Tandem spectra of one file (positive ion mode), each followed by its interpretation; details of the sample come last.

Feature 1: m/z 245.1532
[56.966,8]  [77.002,3]  [79.055,3][C6H7+]  [81.070,11][C6H9+]  [93.070,4][C7H9+]  [105.070,4][C8H9+]  [107.086,5][C8H11+]  [119.086,7][C9H11+]  [122.096,13]  [129.070,6][C10H9+]  [131.086,4][C10H11+]  [133.101,6][C10H13+]  [143.086,13][C11H11+]  [145.101,7][C11H13+]  [149.096,51][C10H13O+ loss of C6H8O]  [157.102,10][C12H13+ loss of C4H8O2]  [159.117,4][C12H15+ loss of C4H6O2]  [171.117,58][C13H15+ loss of C3H6O2]  [172.124,8][C13H16+•]  [183.117,4][C14H15+ loss of C2H6O2]  [185.132,13][C14H17+ loss of C2H4O2]  [187.112,5][C13H15O+ loss of C3H6O]  [187.147,5]  [189.127,5][C13H17O+ loss of C3H4O]  [199.148,14][C15H19+ loss of CH2O2]  [201.127,60][C14H17O+ loss of C2H4O]  [203.143,21][C14H19O+ loss of C2H2O]  [210.108,38]  [217.158,5][C15H21O+ loss of CO]  [219.115,4]  [222.109,10]  [223.116,4]  [227.142,28]  [227.179,6]  [240.232,4]  [245.153,100][C16H21O2+ (precursor)]
Ion formula C16H21O2+; adduct and structure open. Estimated probability 1.00. RT 4.1 min.

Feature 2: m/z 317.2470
[67.055,11][C5H7+]  [81.070,26][C6H9+]  [93.070,22][C7H9+]  [95.086,63][C7H11+]  [105.070,17][C8H9+]  [107.086,22][C8H11+]  [109.101,23][C8H13+]  [119.086,21][C9H11+]  [121.101,22][C9H13+]  [131.086,13][C10H11+]  [133.101,27][C10H13+]  [135.117,43][C10H15+]  [141.090,12][C8H13O2+]  [145.101,24][C11H13+]  [147.117,34][C11H15+]  [149.133,21][C11H17+]  [159.116,25][C12H15+]  [161.132,36][C12H17+]  [171.117,21][C13H15+]  [173.132,18][C13H17+]  [175.148,26][C13H19+]  [177.091,12][C11H13O2+]  [185.132,13][C14H17+]  [187.148,43][C14H19+]  [189.091,21][C12H13O2+]  [199.149,13][C15H19+]  [203.106,62][C13H15O2+]  [205.159,11][C14H21O+]  [229.122,12]  [255.210,11][C19H27+ loss of C2H6O2]  [257.226,12][C19H29+ loss of C2H4O2]  [271.169,17]  [281.226,51][C21H29+ loss of 2 H2O]  [299.164,20]  [299.236,80][C21H31O+ loss of H2O]  [317.247,100][C21H33O2+ (precursor)]
Ion formula C21H33O2+; adduct and structure open. Likely class: Steroids and steroid derivatives. Estimated probability 1.00. RT 4.1 min.
Ranked candidates: 5beta-pregnan-3,20-dione, CC(=O)C1CCC2C3CCC4CC(=O)CCC4(C)C3CCC12C as [M+H]+, p=26%; pregn-20-yne-3,17-diol, (3alpha,5beta,17alpha)-, C#CC1(O)CCC2C3CCC4CC(O)CCC4(C)C3CCC21C as [M+H]+, p=7%; CC(=O)C1CCC2C3CC(O)C4CC(O)CCC4(C)C3CCC12C as [M+H-H2O]+, p=5%; CC12CCC(O)CC1CCC1C2CCC23CCC(=O)C2CCC13 as [M+H]+, p=3%; other, p=59%

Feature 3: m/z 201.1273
[103.001,5]  [105.071,10][C8H9+ loss of C6H8O]  [119.086,6][C9H11+ loss of C5H6O]  [131.085,16][C10H11+ loss of C4H6O]  [145.065,10][C10H9O+ loss of C4H8]  [145.101,24][C11H13+ loss of C3H4O]  [158.106,7]  [159.081,11][C11H11O+ loss of C3H6]  [159.117,16][C12H15+ loss of C2H2O]  [172.089,8][C12H12O+•]  [173.096,14][C12H13O+ loss of C2H4]  [173.131,13]  [183.117,14][C14H15+ loss of H2O]  [186.105,11][C13H14O+•]  [201.127,100][C14H17O+ (precursor)]
Ion formula C14H17O+; adduct and structure open. Estimated probability 1.00. RT 4.0 min.

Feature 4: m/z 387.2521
[81.070,9]  [93.070,8][C7H9+]  [95.086,13][C7H11+]  [105.070,7][C8H9+]  [107.086,9][C8H11+]  [111.080,6]  [119.086,10][C9H11+]  [121.101,6]  [123.080,7]  [131.085,7][C10H11+]  [133.101,8][C10H13+]  [145.101,13][C11H13+]  [147.116,10][C11H15+]  [155.085,6][C12H11+]  [157.101,14][C12H13+]  [159.116,12][C12H15+]  [173.132,6][C13H17+]  [175.112,9][C12H15O+]  [185.132,9][C14H17+]  [197.132,9][C15H17+]  [199.148,8][C15H19+]  [207.137,7]  [209.132,17][C16H17+]  [211.148,9][C16H19+]  [223.148,7][C17H19+]  [227.142,13][C16H19O+]  [245.153,6][C16H21O2+]  [253.195,6]  [315.210,9][C24H27+ loss of H8O4]  [323.236,9][C23H31O+ loss of CH2O2 + H2O]  [333.221,25][C24H29O+ loss of 3 H2O]  [351.231,56][C24H31O2+ loss of 2 H2O]  [352.234,7]  [369.242,61][C24H33O3+ loss of H2O]  [370.245,6]  [387.252,100][C24H35O4+ (precursor)]
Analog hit: 3alpha,6beta,7beta,12alpha-Tetrahydroxy-5beta-cholan-24-oic Acid | CC(CCC(=O)O)C1CCC2C3C(O)C(O)C4CC(O)CCC4(C)C3CC(O)C12C | [M+H-2H2O]+ | delta -2.0157 | -H2. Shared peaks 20, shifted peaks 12. That gives C24H35O4+. The link is tentative. RT 4.0 min.

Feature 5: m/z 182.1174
[55.019,3]  [108.081,3]  [122.097,100][C8H12N+ loss of C2H4O2]  [123.100,6]  [164.107,11][C10H14NO+ loss of H2O]  [182.117,45][C10H16NO2+ (precursor)]
Ion formula C10H16NO2+; adduct and structure open. Estimated probability 1.00. RT 4.1 min.

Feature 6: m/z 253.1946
[56.965,2]  [67.055,2][C5H7+]  [81.070,5][C6H9+]  [91.055,3][C7H7+]  [93.070,4][C7H9+]  [95.086,4][C7H11+]  [101.095,5]  [105.070,5][C8H9+]  [107.050,2]  [107.086,3][C8H11+]  [109.101,5][C8H13+]  [117.069,2][C9H9+]  [119.086,3][C9H11+]  [121.101,2][C9H13+]  [129.070,3][C10H9+]  [131.085,3][C10H11+]  [133.101,2][C10H13+]  [135.117,3][C10H15+]  [143.086,12][C11H11+]  [145.101,7][C11H13+]  [147.117,3][C11H15+]  [153.021,4]  [155.086,3][C12H11+ loss of C7H14]  [157.101,11][C12H13+ loss of C7H12]  [159.117,11][C12H15+ loss of C7H10]  [169.101,4][C13H13+ loss of C6H12]  [170.048,8]  [171.116,9][C13H15+ loss of C6H10]  [173.133,3][C13H17+ loss of C6H8]  [177.102,3]  [183.117,3][C14H15+ loss of C5H10]  [185.132,4][C14H17+ loss of C5H8]  [197.132,10][C15H17+ loss of C4H8]  [211.148,8][C16H19+ loss of C3H6]  [225.164,2][C17H21+ loss of C2H4]  [253.195,100][C19H25+ (precursor)]
Ion formula C19H25+; adduct and structure open. Estimated probability 1.00. RT 4.0 min.
Ranked candidates: CC12CCC(O)CC1=CCC1C2CCC23CC2=CCC13 as [M+H-H2O]+, p=10%; Dehydroepiandrosterone, CC12CCC3C(CC=C4CC(O)CCC43C)C1CCC2=O as [M+H-2H2O]+, p=8%; CC12C=CCC1C1C(O)C=C3CC(O)CCC3(C)C1CC2 as [M+H-2H2O]+ (in silico), p=3%; other, p=79%

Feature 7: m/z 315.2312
[67.055,5][C5H7+]  [81.070,9][C6H9+]  [91.055,6][C7H7+]  [93.070,13][C7H9+]  [95.086,12][C7H11+]  [105.070,11][C8H9+]  [107.086,20][C8H11+]  [109.101,18][C8H13+]  [119.086,12][C9H11+]  [121.101,20][C9H13+]  [123.117,5][C9H15+]  [131.085,8][C10H11+]  [133.101,16][C10H13+]  [135.117,21][C10H15+]  [145.101,12][C11H13+]  [147.117,64][C11H15+]  [149.132,22][C11H17+]  [151.111,4][C10H15O+]  [157.101,4][C12H13+]  [159.117,13][C12H15+]  [161.132,66][C12H17+]  [162.136,5]  [167.106,8][C10H15O2+]  [171.117,5][C13H15+]  [173.132,5][C13H17+]  [175.111,7][C12H15O+]  [185.132,6][C14H17+]  [187.148,4][C14H19+]  [199.148,5][C15H19+]  [239.180,5][C18H23+ loss of C3H8O2]  [241.195,79][C18H25+ loss of C3H6O2]  [242.198,7]  [269.226,5][C20H29+ loss of CH2O2]  [279.210,10]  [297.221,28][C21H29O+ loss of H2O]  [315.231,100][C21H31O2+ (precursor)]
Ion formula C21H31O2+; adduct and structure open. Estimated probability 1.00. RT 4.0 min.

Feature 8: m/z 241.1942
[56.966,11]  [81.070,10][C6H9+]  [94.026,5]  [95.086,10][C7H11+]  [105.070,6][C8H9+]  [107.086,6][C8H11+]  [109.101,6][C8H13+]  [119.086,5][C9H11+]  [131.086,6][C10H11+]  [133.101,9][C10H13+]  [143.086,4][C11H11+ loss of C7H14]  [145.101,14][C11H13+ loss of C7H12]  [157.101,8][C12H13+ loss of C6H12]  [159.117,12][C12H15+ loss of C6H10]  [161.133,6][C12H17+ loss of C6H8]  [171.117,12][C13H15+ loss of C5H10]  [176.142,5]  [185.133,9][C14H17+ loss of C4H8]  [199.149,5][C15H19+ loss of C3H6]  [210.110,9]  [241.195,100][C18H25+ (precursor)]
Ion formula C18H25+; adduct and structure open. Estimated probability 0.95. RT 4.1 min.
Ranked candidates: 19 norandrosterone, CC12CCC3C4CCC(O)CC4CCC3C1CCC2=O as [M+H-2H2O]+, p=21%; CC1=C2CCC3C4=C(CCC3C2CC1)CC(O)CC4 as [M+H-H2O]+, p=9%; other, p=70%

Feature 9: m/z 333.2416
[67.055,6][C5H7+]  [81.070,13][C6H9+]  [93.070,12][C7H9+]  [95.086,12][C7H11+]  [105.070,11][C8H9+]  [107.086,16][C8H11+]  [109.101,9][C8H13+]  [119.086,9][C9H11+]  [121.101,12][C9H13+]  [123.117,4][C9H15+]  [131.085,7][C10H11+]  [133.101,16][C10H13+]  [135.117,13][C10H15+]  [145.101,10][C11H13+]  [147.117,15][C11H15+]  [149.132,17][C11H17+]  [151.112,5][C10H15O+]  [157.101,8][C12H13+]  [159.117,16][C12H15+]  [161.132,6][C12H17+]  [171.117,6][C13H15+]  [173.132,7][C13H17+]  [175.112,6][C12H15O+]  [177.127,5][C12H17O+]  [185.133,6][C14H17+]  [197.132,5]  [251.180,5][C19H23+ loss of C2H10O3]  [255.211,7][C19H27+ loss of C2H6O3]  [269.190,5][C19H25O+ loss of C2H8O2]  [279.210,13][C21H27+ loss of 3 H2O]  [287.201,6][C19H27O2+ loss of C2H6O]  [297.185,7]  [297.221,21][C21H29O+ loss of 2 H2O]  [315.195,15]  [315.232,40][C21H31O2+ loss of H2O]  [333.242,100][C21H33O3+ (precursor)]
Ion formula C21H33O3+; adduct and structure open. Likely class: Steroids and steroid derivatives. Estimated probability 1.00. RT 4.0 min.

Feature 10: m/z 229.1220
[70.066,7]  [79.055,5][C6H7+]  [81.070,9][C6H9+]  [93.070,3][C7H9+]  [95.050,3][C6H7O+]  [105.070,4][C8H9+]  [109.065,5][C7H9O+]  [117.070,4][C9H9+]  [119.086,4][C9H11+]  [121.065,11][C8H9O+]  [127.075,7][C7H11O2+]  [131.086,3][C10H11+ loss of C5H6O2]  [133.065,7][C9H9O+ loss of C6H8O]  [137.059,5][C8H9O2+ loss of C7H8]  [141.069,3][C11H9+ loss of C4H8O2]  [143.085,3][C11H11+ loss of C4H6O2]  [145.065,15][C10H9O+ loss of C5H8O]  [145.101,5][C11H13+ loss of C4H4O2]  [149.060,3][C9H9O2+ loss of C6H8]  [155.085,3][C12H11+ loss of C3H6O2]  [157.101,4][C12H13+ loss of C3H4O2]  [159.080,9][C11H11O+ loss of C4H6O]  [159.117,9][C12H15+ loss of C3H2O2]  [168.094,3]  [169.101,12][C13H13+ loss of C2H4O2]  [172.088,10][C12H12O+•]  [173.096,9][C12H13O+ loss of C3H4O]  [173.132,6][C13H17+ loss of C2O2]  [183.117,13][C14H15+ loss of CH2O2]  [185.096,60][C13H13O+ loss of C2H4O]  [186.099,3]  [187.112,45][C13H15O+ loss of C2H2O]  [196.088,3]  [201.127,38][C14H17O+ loss of CO]  [211.112,18][C15H15O+ loss of H2O]  [229.122,100][C15H17O2+ (precursor)]
Level 4: C15H17O2+. RT 4.0 min.

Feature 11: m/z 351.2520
[67.055,19][C5H7+]  [79.055,16][C6H7+]  [81.070,38][C6H9+]  [91.055,15][C7H7+]  [93.070,34][C7H9+]  [95.086,43][C7H11+]  [105.070,32][C8H9+]  [107.086,56][C8H11+]  [109.101,32][C8H13+]  [119.086,30][C9H11+]  [121.101,46][C9H13+]  [131.086,20][C10H11+]  [133.101,49][C10H13+]  [135.117,38][C10H15+]  [145.101,38][C11H13+]  [147.117,71][C11H15+]  [149.132,27][C11H17+]  [151.112,25][C10H15O+]  [157.101,22][C12H13+]  [159.117,41][C12H15+]  [161.132,23][C12H17+]  [171.117,21][C13H15+]  [173.132,22][C13H17+]  [175.112,24][C12H15O+]  [177.127,16][C12H17O+]  [183.117,14][C14H15+]  [185.132,23][C14H17+]  [189.127,14][C13H17O+]  [197.132,16]  [253.195,16][C19H25+ loss of C2H10O4]  [255.210,17][C19H27+ loss of C2H8O4]  [279.210,48][C21H27+ loss of H8O4]  [297.221,91][C21H29O+ loss of 3 H2O]  [315.232,100][C21H31O2+ loss of 2 H2O]  [333.243,57][C21H33O3+ loss of H2O]  [351.257,44][C21H35O4+ (precursor)]
Likely formula C21H34O4 ([M+H]+, ion C21H35O4+). Estimated probability 0.95. RT 4.0 min.
Ranked candidates for C21H34O4 [M+H]+: 3alpha,20alpha,21-Trihydroxy-5beta-pregnane-11-one, CC12CC(=O)C3C(CCC4CC(O)CCC43C)C1CCC2C(O)CO, p=30%; Pregnanetriolone, CC(O)C1(O)CCC2C3CCC4CC(O)CCC4(C)C3C(=O)CC21C, p=7%; other, p=63%

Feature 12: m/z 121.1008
[50.917,3]  [55.055,9][C4H7+ loss of C5H6]  [67.055,9][C5H7+ loss of C4H6]  [72.058,4]  [79.055,49][C6H7+ loss of C3H6]  [80.058,4]  [91.055,25][C7H7+ loss of C2H6]  [93.070,90][C7H9+ loss of C2H4]  [94.040,4]  [94.074,7]  [95.050,15]  [97.008,31]  [103.054,10]  [105.070,50][C8H9+ loss of CH4]  [116.966,10]  [119.086,11]  [121.101,100][C9H13+ (precursor)]
Ion formula C9H13+; adduct and structure open. Estimated probability 1.00. RT 4.0 min.

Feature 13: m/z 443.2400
[69.070,1]  [81.070,3][C6H9+]  [93.070,1]  [95.086,2][C7H11+]  [99.081,3][C6H11O+]  [107.049,1]  [107.086,2][C8H11+]  [109.101,3][C8H13+]  [111.081,1]  [119.086,2][C9H11+]  [121.101,2][C9H13+]  [133.101,1]  [137.059,1]  [140.068,2]  [145.101,1]  [147.117,1]  [157.101,1]  [159.117,1]  [165.091,1]  [168.102,1]  [169.101,1]  [171.117,1]  [173.132,1]  [185.132,1]  [211.148,1]  [215.144,1]  [235.149,1]  [299.199,1]  [345.242,2][C22H33O3+ loss of C2H3NaO3]  [379.262,1]  [403.246,3]  [407.219,1]  [407.296,1]  [425.228,37][C24H34NaO5+ loss of H2O]  [426.232,4]  [443.240,100][C24H36NaO6+ (precursor)]
Likely formula C24H36O6 ([M+Na]+, ion C24H36NaO6+). Estimated probability 0.93. RT 4.0 min.

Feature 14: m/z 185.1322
[69.071,3]  [79.022,4]  [84.960,9]  [93.037,4]  [129.070,11][C10H9+ loss of C4H8]  [143.086,19][C11H11+ loss of C3H6]  [157.101,13][C12H13+ loss of C2H4]  [162.007,4]  [163.116,5]  [180.013,4]  [185.132,100][C14H17+ (precursor)]
Ion formula C14H17+; adduct and structure open. Estimated probability 0.92. RT 4.1 min.

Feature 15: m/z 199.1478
[55.055,2][C4H7+]  [56.966,6]  [74.097,6]  [79.054,3][C6H7+]  [81.070,2][C6H9+]  [91.055,4][C7H7+]  [93.070,3][C7H9+]  [105.070,5][C8H9+ loss of C7H10]  [107.085,4][C8H11+ loss of C7H8]  [119.085,3][C9H11+ loss of C6H8]  [125.078,2]  [125.993,2]  [129.070,5][C10H9+ loss of C5H10]  [131.086,4][C10H11+ loss of C5H8]  [143.086,22][C11H11+ loss of C4H8]  [155.055,3]  [157.101,21][C12H13+ loss of C3H6]  [164.060,5]  [170.106,3]  [171.117,7][C13H15+ loss of C2H4]  [178.100,3]  [199.148,100][C15H19+ (precursor)]
Ion formula C15H19+; adduct and structure open. Estimated probability 1.00. RT 4.0 min.

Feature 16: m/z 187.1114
[56.966,4]  [70.066,3]  [79.021,5]  [91.054,4][C7H7+ loss of C6H8O]  [95.016,5]  [105.070,5][C8H9+ loss of C5H6O]  [117.070,6][C9H9+ loss of C4H6O]  [124.150,4]  [131.085,9][C10H11+ loss of C3H4O]  [145.101,23][C11H13+ loss of C2H2O]  [159.117,17][C12H15+ loss of CO]  [163.115,4]  [169.101,9][C13H13+ loss of H2O]  [172.088,15][C12H12O+•]  [187.112,100][C13H15O+ (precursor)]
The ion is best explained as C13H15O+. Co-elutes with scan 10, which gives this ion as a fragment: possibly formed in the source. RT 4.0 min.

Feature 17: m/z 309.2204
[79.055,3][C6H7+]  [81.071,9][C6H9+]  [93.070,4][C7H9+]  [95.086,4][C7H11+]  [105.070,4][C8H9+]  [107.086,3][C8H11+]  [109.065,3][C7H9O+]  [121.101,3][C9H13+]  [133.101,4][C10H13+]  [143.085,4][C11H11+]  [145.101,5][C11H13+]  [147.117,4][C11H15+]  [157.101,5][C12H13+]  [159.117,7][C12H15+]  [173.133,3][C13H17+]  [183.117,4][C14H15+]  [185.132,7][C14H17+]  [195.117,4][C15H15+]  [197.132,4][C15H17+]  [199.149,6][C15H19+]  [208.124,4][C16H16+•]  [211.149,6][C16H19+ loss of C6H10O]  [213.164,4][C16H21+ loss of C6H8O]  [215.143,3][C15H19O+ loss of C7H10]  [225.163,5][C17H21+ loss of C5H8O]  [235.148,5][C18H19+ loss of C4H10O]  [237.164,4][C18H21+ loss of C4H8O]  [251.180,10][C19H23+ loss of C3H6O]  [253.195,5][C19H25+ loss of C3H4O]  [255.174,5][C18H23O+ loss of C4H6]  [263.179,4][C20H23+ loss of C2H6O]  [267.175,3][C19H23O+ loss of C3H6]  [281.226,17][C21H29+ loss of CO]  [290.210,5]  [291.212,19][C22H27+ loss of H2O]  [309.221,100][C22H29O+ (precursor)]
Tentative composition C22H29O+. Estimated probability 0.57. RT 4.0 min.

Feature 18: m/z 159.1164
[55.935,6]  [67.055,2][C5H7+ loss of C7H8]  [72.938,1]  [90.948,1]  [91.055,3][C7H7+ loss of C5H8]  [105.070,5][C8H9+ loss of C4H6]  [117.070,12][C9H9+ loss of C3H6]  [117.960,3]  [119.086,2][C9H11+ loss of C3H4]  [128.951,4]  [129.070,4][C10H9+ loss of C2H6]  [131.086,21][C10H11+ loss of C2H4]  [135.945,2]  [140.035,2]  [143.847,2]  [144.093,12][C11H12+•]  [146.961,3]  [153.956,2]  [157.102,2]  [159.117,100][C12H15+ (precursor)]
Ion formula C12H15+; adduct and structure open. May be an in-source fragment. Estimated probability 1.00. RT 4.1 min.

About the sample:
Species: Rattus norvegicus
Mass spectrometer: Q Exactive
Run details: time: time point 4; extract: methanol-water methanol-water (1:1); treatment: prebiotic diet (GOS and polydextrose); latitude and longitude as deposited: 42.06 N, 87.67 W; method: C18 reverse phase, positive mode, Q Exactive; material: feces; sleep: ad libitum; strain: Sprague Dawley
Data set: ONR Primary - Stool and Plasma
Keywords: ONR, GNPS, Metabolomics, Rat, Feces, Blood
